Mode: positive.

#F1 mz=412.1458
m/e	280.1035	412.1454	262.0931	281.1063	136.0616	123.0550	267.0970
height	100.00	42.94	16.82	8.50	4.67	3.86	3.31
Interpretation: C16H22N5O8+; most likely C16H21N5O8 as [M+H]+. No structure assigned. Estimated probability 0.95. Observed at 16 s.
Peak formulas, by exact mass: 136.0616 C5H6N5+ | 262.0931 C11H12N5O3+ loss of C5H10O5 | 280.1035 C11H14N5O4+ loss of C5H8O4 | 412.1454 precursor
Candidates for C16H21N5O8 [M+H]+, with the chance of each: O=C(O)CCCC(Nc1ncnc2c1ncn2C1OC(CO)C(O)C1O)C(=O)O (in silico) (0.16) | CC1(C(=O)[O-])Nc2c3ncn(C4OC(CO)C(O)C4O)c3nc[n+]2C(C)(O)C1O (0.08) | none of these (0.76)

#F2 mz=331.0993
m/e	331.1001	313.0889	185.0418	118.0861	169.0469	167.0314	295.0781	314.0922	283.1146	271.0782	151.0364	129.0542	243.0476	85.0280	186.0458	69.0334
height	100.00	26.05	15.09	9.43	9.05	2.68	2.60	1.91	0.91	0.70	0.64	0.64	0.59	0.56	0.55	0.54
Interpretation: C12H20NaO9+; most likely C12H20O9 as [M+Na]+. No structure assigned. Estimated probability 0.97. Observed at 17 s.
Peak formulas, by exact mass: 167.0314 C6H8NaO4+ loss of C6H12O5 | 169.0469 C6H10NaO4+ loss of C6H10O5 | 185.0418 C6H10NaO5+ loss of C6H10O4 | 313.0889 C12H18NaO8+ loss of H2O | 331.1001 precursor

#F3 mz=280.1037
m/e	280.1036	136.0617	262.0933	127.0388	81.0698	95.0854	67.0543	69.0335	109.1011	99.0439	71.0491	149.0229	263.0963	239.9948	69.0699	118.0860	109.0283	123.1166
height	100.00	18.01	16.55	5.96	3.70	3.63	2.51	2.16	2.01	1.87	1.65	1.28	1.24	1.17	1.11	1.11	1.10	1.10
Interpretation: Composition C11H14N5O4+; not identified further. Estimated probability 1.00. Observed at 19 s.
Peak formulas, by exact mass: 67.0543 C5H7+ | 69.0335 C4H5O+ | 69.0699 C5H9+ | 71.0491 C4H7O+ | 81.0698 C6H9+ loss of C5H5N5O4 | 95.0854 C7H11+ loss of C4H3N5O4 | 99.0439 C5H7O2+ loss of C6H7N5O2 | 109.0283 C6H5O2+ loss of C5H9N5O2 | 109.1011 C8H13+ loss of C3HN5O4 | 127.0388 C6H7O3+ loss of C5H7N5O | 136.0617 C5H6N5+ loss of C6H8O4 | 149.0229 C8H5O3+ loss of C3H9N5O | 262.0933 C11H12N5O3+ loss of H2O | 280.1036 precursor

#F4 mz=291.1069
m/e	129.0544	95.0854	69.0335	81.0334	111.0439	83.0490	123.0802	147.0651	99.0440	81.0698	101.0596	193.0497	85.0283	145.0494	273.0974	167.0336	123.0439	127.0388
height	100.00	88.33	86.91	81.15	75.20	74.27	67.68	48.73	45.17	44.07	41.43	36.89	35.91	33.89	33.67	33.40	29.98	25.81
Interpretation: Composition C12H19O8+; not identified further. Estimated probability 0.99. Observed at 19 s.
Peak formulas, by exact mass: 69.0335 C4H5O+ | 81.0334 C5H5O+ | 81.0698 C6H9+ | 83.0490 C5H7O+ | 85.0283 C4H5O2+ | 95.0854 C7H11+ loss of C5H8O8 | 99.0440 C5H7O2+ loss of C7H12O6 | 101.0596 C5H9O2+ loss of C7H10O6 | 111.0439 C6H7O2+ loss of C6H12O6 | 123.0439 C7H7O2+ loss of C5H12O6 | 123.0802 C8H11O+ loss of C4H8O7 | 127.0388 C6H7O3+ loss of C6H12O5 | 129.0544 C6H9O3+ loss of C6H10O5 | 145.0494 C6H9O4+ loss of C6H10O4 | 147.0651 C6H11O4+ loss of C6H8O4 | 193.0497 C10H9O4+ loss of C2H10O4 | 273.0974 C12H17O7+ loss of H2O

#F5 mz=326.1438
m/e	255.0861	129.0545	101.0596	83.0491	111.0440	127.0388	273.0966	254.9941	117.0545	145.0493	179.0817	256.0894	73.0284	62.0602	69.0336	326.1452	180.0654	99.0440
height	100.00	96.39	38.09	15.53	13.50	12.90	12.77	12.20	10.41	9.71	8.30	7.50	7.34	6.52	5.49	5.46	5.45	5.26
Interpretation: C12H24NO9+; most likely C12H20O9 as [M+NH4]+. No structure assigned. Estimated probability 0.98. Observed at 21 s.
Peak formulas, by exact mass: 69.0336 C4H5O+ | 73.0284 C3H5O2+ | 83.0491 C5H7O+ | 99.0440 C5H7O2+ | 101.0596 C5H9O2+ | 111.0440 C6H7O2+ | 117.0545 C5H9O3+ | 127.0388 C6H7O3+ loss of C6H17NO6 | 129.0545 C6H9O3+ loss of C6H15NO6 | 145.0493 C6H9O4+ loss of C6H15NO5 | 180.0654 C9H10NO3+ loss of C3H14O6 | 255.0861 C12H15O6+ loss of H9NO3 | 273.0966 C12H17O7+ loss of 2 H2O + NH3 | 326.1452 precursor
Candidates for C12H20O9 [M+NH4]+, with the chance of each: O=CC(O)C(O)C(O)C(O)COC(=O)CCCCC(=O)O (0.14) | O=CC(OC(=O)CCCCC(=O)O)C(O)C(O)C(O)CO (0.06) | none of these (0.80)

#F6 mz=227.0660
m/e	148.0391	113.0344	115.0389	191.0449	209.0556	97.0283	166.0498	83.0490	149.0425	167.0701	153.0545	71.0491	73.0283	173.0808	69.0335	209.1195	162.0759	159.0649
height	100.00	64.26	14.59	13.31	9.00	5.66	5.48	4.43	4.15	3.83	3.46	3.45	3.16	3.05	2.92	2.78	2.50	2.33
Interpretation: C9H11N2O5+; most likely C9H10N2O5 as [M+H]+. No structure assigned. Estimated probability 0.76. Observed at 23 s.
Peak formulas, by exact mass: 83.0490 C5H7O+ loss of C4H4N2O4 | 97.0283 C5H5O2+ loss of C4H6N2O3 | 113.0344 C4H5N2O2+ loss of C5H6O3 | 148.0391 C8H6NO2+ loss of CH5NO3 | 166.0498 C8H8NO3+ loss of CH3NO2 | 191.0449 C9H7N2O3+ loss of 2 H2O | 209.0556 C9H9N2O4+ loss of H2O
Candidates for C9H10N2O5 [M+H]+, with the chance of each: O=c1ccn(C2=CC(O)C(CO)O2)c(=O)[nH]1 (0.16) | O=c1ccn(C2OC(CO)=CC2O)c(=O)[nH]1 (0.12) | O=c1ccn2c(n1)OCC1OC2C(O)C1O (0.04) | O=c1ccn2c(n1)OC1C(CO)OC2C1O (0.03) | none of these (0.65)

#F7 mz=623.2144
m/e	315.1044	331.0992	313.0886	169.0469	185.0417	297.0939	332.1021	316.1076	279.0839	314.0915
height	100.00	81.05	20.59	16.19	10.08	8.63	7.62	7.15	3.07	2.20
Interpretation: C24H40NaO17+; most likely C24H40O17 as [M+Na]+. No structure assigned. Estimated probability 0.97. Observed at 25 s.
Peak formulas, by exact mass: 169.0469 C6H10NaO4+ | 185.0417 C6H10NaO5+ | 297.0939 C12H18NaO7+ | 313.0886 C12H18NaO8+ | 315.1044 C12H20NaO8+ | 331.0992 C12H20NaO9+

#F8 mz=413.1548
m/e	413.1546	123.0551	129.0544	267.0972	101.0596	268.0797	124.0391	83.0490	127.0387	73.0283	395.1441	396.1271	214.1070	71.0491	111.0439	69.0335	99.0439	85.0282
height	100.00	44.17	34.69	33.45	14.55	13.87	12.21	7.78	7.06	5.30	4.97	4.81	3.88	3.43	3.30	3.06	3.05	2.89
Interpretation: Ion formula probably C18H25N2O9+. Estimated probability 0.76. Observed at 27 s.
Peak formulas, by exact mass: 69.0335 C4H5O+ | 71.0491 C4H7O+ | 73.0283 C3H5O2+ | 83.0490 C5H7O+ | 85.0282 C4H5O2+ | 99.0439 C5H7O2+ | 101.0596 C5H9O2+ | 111.0439 C6H7O2+ | 123.0551 C6H7N2O+ | 124.0391 C6H6NO2+ | 127.0387 C6H7O3+ | 129.0544 C6H9O3+ | 214.1070 C10H16NO4+ loss of C8H9NO5 | 267.0972 C12H15N2O5+ loss of C6H10O4 | 395.1441 C18H23N2O8+ loss of H2O | 396.1271 C18H22NO9+ loss of NH3 | 413.1546 precursor

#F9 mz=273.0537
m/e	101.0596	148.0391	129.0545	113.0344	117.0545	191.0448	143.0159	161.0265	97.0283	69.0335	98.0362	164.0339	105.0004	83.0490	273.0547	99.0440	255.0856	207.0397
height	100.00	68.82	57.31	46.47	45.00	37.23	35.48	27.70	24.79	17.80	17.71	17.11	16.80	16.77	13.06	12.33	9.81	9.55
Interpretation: Ion formula probably C10H13N2O5S+. Estimated probability 0.78. Observed at 28 s.
Peak formulas, by exact mass: 69.0335 C4H5O+ | 83.0490 C5H7O+ loss of C5H6N2O4S | 97.0283 C5H5O2+ loss of C5H8N2O3S | 99.0440 C5H7O2+ loss of C5H6N2O3S | 101.0596 C5H9O2+ loss of C5H4N2O3S | 105.0004 C3H5O2S+ loss of C7H8N2O3 | 113.0344 C4H5N2O2+ loss of C6H8O3S | 117.0545 C5H9O3+ loss of C5H4N2O2S | 129.0545 C6H9O3+ loss of C4H4N2O2S | 143.0159 C6H7O2S+ loss of C4H6N2O3 | 148.0391 C8H6NO2+ loss of C2H7NO3S | 161.0265 C6H9O3S+ loss of C4H4N2O2 | 164.0339 C8H6NO3+ loss of C2H7NO2S | 191.0448 C9H7N2O3+ loss of CH6O2S | 207.0397 C9H7N2O4+ loss of CH6OS | 273.0547 precursor

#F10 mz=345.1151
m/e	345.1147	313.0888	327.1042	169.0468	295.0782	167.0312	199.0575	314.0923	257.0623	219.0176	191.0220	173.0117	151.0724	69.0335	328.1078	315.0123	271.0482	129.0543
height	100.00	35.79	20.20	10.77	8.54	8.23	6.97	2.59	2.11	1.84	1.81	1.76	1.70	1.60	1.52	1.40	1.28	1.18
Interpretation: C13H22NaO9+; most likely C13H22O9 as [M+Na]+. No structure assigned. Estimated probability 0.95. Observed at 30 s.
Peak formulas, by exact mass: 69.0335 C4H5O+ | 151.0724 C7H12NaO2+ loss of C6H10O7 | 167.0312 C6H8NaO4+ loss of C7H14O5 | 169.0468 C6H10NaO4+ loss of C7H12O5 | 199.0575 C7H12NaO5+ loss of C6H10O4 | 257.0623 C9H14NaO7+ loss of C4H8O2 | 313.0888 C12H18NaO8+ loss of CH4O | 327.1042 C13H20NaO8+ loss of H2O | 345.1147 precursor

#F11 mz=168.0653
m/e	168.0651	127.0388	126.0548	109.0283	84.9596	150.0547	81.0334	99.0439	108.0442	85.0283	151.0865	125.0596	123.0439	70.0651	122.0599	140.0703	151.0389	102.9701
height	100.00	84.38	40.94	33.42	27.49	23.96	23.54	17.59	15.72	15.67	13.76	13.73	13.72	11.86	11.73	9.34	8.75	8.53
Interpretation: Composition C8H10NO3+; not identified further. Estimated probability 0.99. Observed at 37 s.
Peak formulas, by exact mass: 70.0651 C4H8N+ loss of C4H2O3 | 81.0334 C5H5O+ loss of C3H5NO2 | 85.0283 C4H5O2+ loss of C4H5NO | 99.0439 C5H7O2+ loss of C3H3NO | 108.0442 C6H6NO+ loss of C2H4O2 | 109.0283 C6H5O2+ loss of C2H5NO | 122.0599 C7H8NO+ loss of CH2O2 | 123.0439 C7H7O2+ loss of CH3NO | 125.0596 C7H9O2+ loss of HNCO | 126.0548 C6H8NO2+ loss of C2H2O | 127.0388 C6H7O3+ loss of C2H3N | 140.0703 C7H10NO2+ loss of CO | 150.0547 C8H8NO2+ loss of H2O | 151.0389 C8H7O3+ loss of NH3 | 168.0651 precursor

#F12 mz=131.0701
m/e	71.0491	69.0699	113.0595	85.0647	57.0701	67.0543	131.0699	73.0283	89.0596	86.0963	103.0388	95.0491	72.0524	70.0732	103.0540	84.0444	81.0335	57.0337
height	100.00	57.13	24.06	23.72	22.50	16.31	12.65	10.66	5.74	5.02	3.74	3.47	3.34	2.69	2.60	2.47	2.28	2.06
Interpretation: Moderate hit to Mevalolactone, CC1(O)CCOC(=O)C1; C6H10O3 as [M+H]+. The formula is firmer than the structure. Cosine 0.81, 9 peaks. Observed at 38 s.
Peak formulas, by exact mass: 67.0543 C5H7+ loss of CH2O2 + H2O | 69.0699 C5H9+ loss of CH2O3 | 71.0491 C4H7O+ loss of C2H4O2 | 85.0647 C5H9O+ loss of CH2O2 | 89.0596 C4H9O2+ loss of C2H2O | 95.0491 C6H7O+ loss of 2 H2O | 103.0388 C4H7O3+ loss of C2H4 | 113.0595 C6H9O2+ loss of H2O | 131.0699 precursor

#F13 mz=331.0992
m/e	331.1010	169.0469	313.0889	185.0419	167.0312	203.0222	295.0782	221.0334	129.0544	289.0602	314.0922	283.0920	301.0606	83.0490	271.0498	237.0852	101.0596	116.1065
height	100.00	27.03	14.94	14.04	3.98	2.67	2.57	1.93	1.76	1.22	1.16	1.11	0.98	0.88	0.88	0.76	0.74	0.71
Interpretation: C12H20NaO9+; most likely C12H20O9 as [M+Na]+. No structure assigned. Estimated probability 0.96. Observed at 39 s.
Peak formulas, by exact mass: 129.0544 C6H9O3+ | 167.0312 C6H8NaO4+ loss of C6H12O5 | 169.0469 C6H10NaO4+ loss of C6H10O5 | 185.0419 C6H10NaO5+ loss of C6H10O4 | 313.0889 C12H18NaO8+ loss of H2O | 331.1010 precursor

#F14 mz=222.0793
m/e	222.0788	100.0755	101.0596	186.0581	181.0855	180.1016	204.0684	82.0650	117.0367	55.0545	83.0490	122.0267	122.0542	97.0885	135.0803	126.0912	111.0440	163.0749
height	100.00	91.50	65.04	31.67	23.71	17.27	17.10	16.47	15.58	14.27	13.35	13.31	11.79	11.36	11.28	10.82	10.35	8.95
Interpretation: C8H16NO4S+; most likely C8H15NO4S as [M+H]+. No structure assigned. Class: Carboxylic acids and derivatives. Estimated probability 0.94. Observed at 39 s.
Peak formulas, by exact mass: 55.0545 C4H7+ loss of C4H9NO4S | 82.0650 C5H8N+ loss of C3H8O4S | 83.0490 C5H7O+ loss of C3H9NO3S | 100.0755 C5H10NO+ loss of C3H6O3S | 101.0596 C5H9O2+ loss of C3H7NO2S | 111.0440 C6H7O2+ loss of C2H9NO2S | 117.0367 C5H9OS+ loss of C3H7NO3 | 122.0267 C3H8NO2S+ loss of C5H8O2 | 126.0912 C7H12NO+ loss of CH4O3S | 186.0581 C8H12NO2S+ loss of 2 H2O | 204.0684 C8H14NO3S+ loss of H2O | 222.0788 precursor
Candidates for C8H15NO4S [M+H]+, with the chance of each: 5-[[(1R)-1-carboxy-2-sulfanylethyl]amino]pentanoic acid, O=C(O)CCCCNC(CS)C(=O)O (0.15) | none of these (0.85)

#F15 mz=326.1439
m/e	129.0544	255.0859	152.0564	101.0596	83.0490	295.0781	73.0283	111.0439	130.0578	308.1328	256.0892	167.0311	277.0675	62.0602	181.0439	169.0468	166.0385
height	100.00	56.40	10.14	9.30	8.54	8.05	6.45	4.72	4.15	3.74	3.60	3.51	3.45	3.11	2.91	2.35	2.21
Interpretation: C12H24NO9+; most likely C12H20O9 as [M+NH4]+. No structure assigned. Estimated probability 0.97. Observed at 42 s.
Peak formulas, by exact mass: 73.0283 C3H5O2+ | 83.0490 C5H7O+ | 101.0596 C5H9O2+ | 111.0439 C6H7O2+ | 129.0544 C6H9O3+ loss of C6H15NO6 | 255.0859 C12H15O6+ loss of H9NO3
Candidates for C12H20O9 [M+NH4]+, with the chance of each: O=CC(O)C(O)C(O)C(O)COC(=O)CCCCC(=O)O (0.14) | O=CC(OC(=O)CCCCC(=O)O)C(O)C(O)C(O)CO (0.06) | none of these (0.80)

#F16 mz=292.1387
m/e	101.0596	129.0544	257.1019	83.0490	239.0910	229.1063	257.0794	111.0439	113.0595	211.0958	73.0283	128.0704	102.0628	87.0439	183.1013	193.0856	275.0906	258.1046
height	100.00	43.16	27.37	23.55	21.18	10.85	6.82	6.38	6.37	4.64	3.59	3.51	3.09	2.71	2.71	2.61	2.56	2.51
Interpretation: C12H22NO7+; most likely C12H18O7 as [M+NH4]+. No structure assigned. Estimated probability 0.87. Observed at 47 s.
Peak formulas, by exact mass: 83.0490 C5H7O+ | 101.0596 C5H9O2+ loss of C7H13NO5 | 111.0439 C6H7O2+ loss of C6H15NO5 | 113.0595 C6H9O2+ loss of C6H13NO5 | 129.0544 C6H9O3+ loss of C6H13NO4 | 211.0958 C11H15O4+ loss of CH7NO3 | 229.1063 C11H17O5+ loss of CH5NO2 | 239.0910 C12H15O5+ loss of 2 H2O + NH3 | 257.1019 C12H17O6+ loss of H2O + NH3

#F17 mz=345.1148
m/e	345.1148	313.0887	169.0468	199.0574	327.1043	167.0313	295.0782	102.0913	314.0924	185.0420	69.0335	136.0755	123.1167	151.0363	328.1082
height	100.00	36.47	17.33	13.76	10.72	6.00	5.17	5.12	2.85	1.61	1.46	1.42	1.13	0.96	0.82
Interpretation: C13H22NaO9+; most likely C13H22O9 as [M+Na]+. No structure assigned. Estimated probability 0.97. Observed at 51 s.
Peak formulas, by exact mass: 69.0335 C4H5O+ | 167.0313 C6H8NaO4+ loss of C7H14O5 | 169.0468 C6H10NaO4+ loss of C7H12O5 | 185.0420 C6H10NaO5+ loss of C7H12O4 | 199.0574 C7H12NaO5+ loss of C6H10O4 | 313.0887 C12H18NaO8+ loss of CH4O | 327.1043 C13H20NaO8+ loss of H2O | 345.1148 precursor

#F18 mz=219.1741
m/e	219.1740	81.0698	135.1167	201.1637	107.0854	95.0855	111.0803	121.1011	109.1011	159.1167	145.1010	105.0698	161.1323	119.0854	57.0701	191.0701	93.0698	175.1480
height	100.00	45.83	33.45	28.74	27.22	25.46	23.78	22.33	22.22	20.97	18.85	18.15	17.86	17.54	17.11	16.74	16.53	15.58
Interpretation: Composition C15H23O+; not identified further. Estimated probability 1.00. Observed at 63 s.
Peak formulas, by exact mass: 57.0701 C4H9+ loss of C11H14O | 81.0698 C6H9+ loss of C9H14O | 93.0698 C7H9+ loss of C8H14O | 95.0855 C7H11+ loss of C8H12O | 105.0698 C8H9+ loss of C7H14O | 107.0854 C8H11+ loss of C7H12O | 109.1011 C8H13+ loss of C7H10O | 111.0803 C7H11O+ loss of C8H12 | 119.0854 C9H11+ loss of C6H12O | 135.1167 C10H15+ loss of C5H8O | 145.1010 C11H13+ loss of C4H10O | 159.1167 C12H15+ loss of C3H8O | 161.1323 C12H17+ loss of C3H6O | 175.1480 C13H19+ loss of C2H4O | 201.1637 C15H21+ loss of H2O | 219.1740 precursor

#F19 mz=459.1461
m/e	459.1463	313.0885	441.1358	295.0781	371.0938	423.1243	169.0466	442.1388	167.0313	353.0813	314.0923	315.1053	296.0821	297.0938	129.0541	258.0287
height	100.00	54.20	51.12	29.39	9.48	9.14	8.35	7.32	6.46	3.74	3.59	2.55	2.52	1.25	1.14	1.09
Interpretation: C18H28NaO12+; most likely C18H28O12 as [M+Na]+. No structure assigned. Estimated probability 0.99. Observed at 66 s.
Peak formulas, by exact mass: 167.0313 C6H8NaO4+ | 169.0466 C6H10NaO4+ | 295.0781 C12H16NaO7+ loss of C6H12O5 | 313.0885 C12H18NaO8+ loss of C6H10O4 | 315.1053 C12H20NaO8+ loss of C6H8O4 | 371.0938 C14H20NaO10+ loss of C4H8O2 | 441.1358 C18H26NaO11+ loss of H2O | 459.1463 precursor

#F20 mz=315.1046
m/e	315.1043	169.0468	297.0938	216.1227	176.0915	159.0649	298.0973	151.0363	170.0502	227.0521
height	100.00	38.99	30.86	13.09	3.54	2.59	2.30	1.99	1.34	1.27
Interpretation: Composition C12H20NaO8+; not identified further. Estimated probability 0.96. Observed at 70 s.
Peak formulas, by exact mass: 151.0363 C6H8NaO3+ loss of C6H12O5 | 159.0649 C7H11O4+ loss of C5H9NaO4 | 169.0468 C6H10NaO4+ loss of C6H10O4 | 297.0938 C12H18NaO7+ loss of H2O | 315.1043 precursor

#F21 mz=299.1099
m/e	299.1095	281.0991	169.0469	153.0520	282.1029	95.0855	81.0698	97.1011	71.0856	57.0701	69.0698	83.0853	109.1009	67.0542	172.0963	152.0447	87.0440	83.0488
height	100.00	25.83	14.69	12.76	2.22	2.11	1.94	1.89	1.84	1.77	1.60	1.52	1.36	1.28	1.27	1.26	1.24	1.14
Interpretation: C12H20NaO7+; most likely C12H20O7 as [M+Na]+. No structure assigned. Estimated probability 0.96. Observed at 75 s.
Peak formulas, by exact mass: 57.0701 C4H9+ | 67.0542 C5H7+ | 69.0698 C5H9+ | 71.0856 C5H11+ | 81.0698 C6H9+ | 83.0488 C5H7O+ | 83.0853 C6H11+ | 87.0440 C4H7O2+ | 95.0855 C7H11+ | 97.1011 C7H13+ | 109.1009 C8H13+ loss of C4H7NaO7 | 153.0520 C6H10NaO3+ loss of C6H10O4 | 169.0469 C6H10NaO4+ loss of C6H10O3 | 281.0991 C12H18NaO6+ loss of H2O | 299.1095 precursor

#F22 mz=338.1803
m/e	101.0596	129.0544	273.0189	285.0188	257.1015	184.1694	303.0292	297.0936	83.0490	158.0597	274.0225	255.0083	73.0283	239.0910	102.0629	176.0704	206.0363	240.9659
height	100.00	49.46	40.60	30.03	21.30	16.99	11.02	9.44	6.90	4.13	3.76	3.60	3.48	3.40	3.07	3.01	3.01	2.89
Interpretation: C14H28NO8+; most likely C14H24O8 as [M+NH4]+. No structure assigned. Estimated probability 0.92. Observed at 76 s.
Peak formulas, by exact mass: 83.0490 C5H7O+ | 101.0596 C5H9O2+ | 129.0544 C6H9O3+ | 158.0597 C10H8NO+ loss of C4H20O7 | 184.1694 C11H22NO+ loss of C3H6O7 | 257.1015 C12H17O6+ loss of C2H11NO2

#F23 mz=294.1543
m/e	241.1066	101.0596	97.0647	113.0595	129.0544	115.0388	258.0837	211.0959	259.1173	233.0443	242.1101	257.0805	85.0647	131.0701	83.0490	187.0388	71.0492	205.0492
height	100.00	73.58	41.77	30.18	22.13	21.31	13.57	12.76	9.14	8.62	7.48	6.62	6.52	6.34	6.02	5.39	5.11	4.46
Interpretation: C12H24NO7+; most likely C12H20O7 as [M+NH4]+. No structure assigned. Estimated probability 0.97. Observed at 90 s.
Peak formulas, by exact mass: 71.0492 C4H7O+ | 83.0490 C5H7O+ | 85.0647 C5H9O+ | 97.0647 C6H9O+ loss of C6H15NO6 | 101.0596 C5H9O2+ loss of C7H15NO5 | 113.0595 C6H9O2+ loss of C6H15NO5 | 115.0388 C5H7O3+ loss of C7H17NO4 | 129.0544 C6H9O3+ loss of C6H15NO4 | 131.0701 C6H11O3+ loss of C6H13NO4 | 211.0959 C11H15O4+ loss of CH9NO3 | 241.1066 C12H17O5+ loss of 2 H2O + NH3 | 259.1173 C12H19O6+ loss of H2O + NH3

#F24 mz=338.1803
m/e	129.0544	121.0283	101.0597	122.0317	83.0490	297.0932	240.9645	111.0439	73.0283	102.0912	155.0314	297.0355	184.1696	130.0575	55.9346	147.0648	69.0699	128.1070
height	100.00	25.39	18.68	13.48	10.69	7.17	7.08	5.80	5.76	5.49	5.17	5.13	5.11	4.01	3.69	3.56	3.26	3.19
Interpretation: C14H28NO8+; most likely C14H24O8 as [M+NH4]+. No structure assigned. Estimated probability 0.95. Observed at 119 s.
Peak formulas, by exact mass: 73.0283 C3H5O2+ | 83.0490 C5H7O+ | 101.0597 C5H9O2+ | 111.0439 C6H7O2+ | 121.0283 C7H5O2+ | 129.0544 C6H9O3+ | 184.1696 C11H22NO+ loss of C3H6O7

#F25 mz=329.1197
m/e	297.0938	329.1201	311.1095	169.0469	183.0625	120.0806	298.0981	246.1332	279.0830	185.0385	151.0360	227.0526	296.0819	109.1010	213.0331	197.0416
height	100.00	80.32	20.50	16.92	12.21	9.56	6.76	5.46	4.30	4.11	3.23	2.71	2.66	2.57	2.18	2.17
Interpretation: C13H22NaO8+; most likely C13H22O8 as [M+Na]+. No structure assigned. Estimated probability 0.97. Observed at 123 s.
Peak formulas, by exact mass: 169.0469 C6H10NaO4+ loss of C7H12O4 | 183.0625 C7H12NaO4+ loss of C6H10O4 | 297.0938 C12H18NaO7+ loss of CH4O | 311.1095 C13H20NaO7+ loss of H2O | 329.1201 precursor

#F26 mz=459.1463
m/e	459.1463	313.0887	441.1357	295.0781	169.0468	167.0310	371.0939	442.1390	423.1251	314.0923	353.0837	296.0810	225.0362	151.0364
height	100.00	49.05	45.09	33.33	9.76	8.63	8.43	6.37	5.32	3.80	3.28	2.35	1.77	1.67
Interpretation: C18H28NaO12+; most likely C18H28O12 as [M+Na]+. No structure assigned. Estimated probability 0.99. Observed at 131 s.
Peak formulas, by exact mass: 167.0310 C6H8NaO4+ | 169.0468 C6H10NaO4+ | 295.0781 C12H16NaO7+ loss of C6H12O5 | 313.0887 C12H18NaO8+ loss of C6H10O4 | 353.0837 C14H18NaO9+ loss of C4H10O3 | 371.0939 C14H20NaO10+ loss of C4H8O2 | 441.1357 C18H26NaO11+ loss of H2O | 459.1463 precursor

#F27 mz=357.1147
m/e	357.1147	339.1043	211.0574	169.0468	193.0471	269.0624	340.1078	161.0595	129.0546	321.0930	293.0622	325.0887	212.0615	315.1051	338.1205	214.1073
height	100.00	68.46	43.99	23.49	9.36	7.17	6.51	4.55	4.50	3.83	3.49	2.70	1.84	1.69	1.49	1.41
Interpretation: C14H22NaO9+; most likely C14H22O9 as [M+Na]+. No structure assigned. Estimated probability 0.97. Observed at 132 s.
Peak formulas, by exact mass: 129.0546 C6H9O3+ | 161.0595 C10H9O2+ loss of C4H13NaO7 | 169.0468 C6H10NaO4+ loss of C8H12O5 | 193.0471 C8H10NaO4+ loss of C6H12O5 | 211.0574 C8H12NaO5+ loss of C6H10O4 | 269.0624 C10H14NaO7+ loss of C4H8O2 | 339.1043 C14H20NaO8+ loss of H2O | 357.1147 precursor

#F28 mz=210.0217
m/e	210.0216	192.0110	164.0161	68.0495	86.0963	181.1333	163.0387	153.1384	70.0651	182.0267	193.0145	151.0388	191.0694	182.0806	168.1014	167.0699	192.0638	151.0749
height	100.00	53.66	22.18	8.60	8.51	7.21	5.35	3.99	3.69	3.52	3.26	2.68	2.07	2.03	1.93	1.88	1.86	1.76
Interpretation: C9H8NO3S+; most likely C9H7NO3S as [M+H]+. No structure assigned. Estimated probability 0.77. Observed at 138 s.
Peak formulas, by exact mass: 151.0388 C8H7O3+ loss of CHNS | 163.0387 C9H7O3+ loss of HNS | 164.0161 C8H6NOS+ loss of CH2O2 | 182.0267 C8H8NO2S+ loss of CO | 192.0110 C9H6NO2S+ loss of H2O | 210.0216 precursor

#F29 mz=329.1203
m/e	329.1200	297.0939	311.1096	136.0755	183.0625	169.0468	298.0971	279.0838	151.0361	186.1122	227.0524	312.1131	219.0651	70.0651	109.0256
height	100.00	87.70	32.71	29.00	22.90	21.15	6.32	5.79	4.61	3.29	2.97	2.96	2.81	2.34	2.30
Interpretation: C13H22NaO8+; most likely C13H22O8 as [M+Na]+. No structure assigned. Estimated probability 0.94. Observed at 155 s.
Peak formulas, by exact mass: 151.0361 C6H8NaO3+ loss of C7H14O5 | 169.0468 C6H10NaO4+ loss of C7H12O4 | 183.0625 C7H12NaO4+ loss of C6H10O4 | 297.0939 C12H18NaO7+ loss of CH4O | 311.1096 C13H20NaO7+ loss of H2O | 329.1200 precursor

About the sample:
Source: Alternaria
MS platform: Q Exactive
Time: 3 weeks
Material: fungal culture extract
Method: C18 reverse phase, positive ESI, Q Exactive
Extract: ethyl acetate
Project: Chemical and Genetic Fungal Diversity
Keywords: LCMS, ALTERNARIA
MassIVE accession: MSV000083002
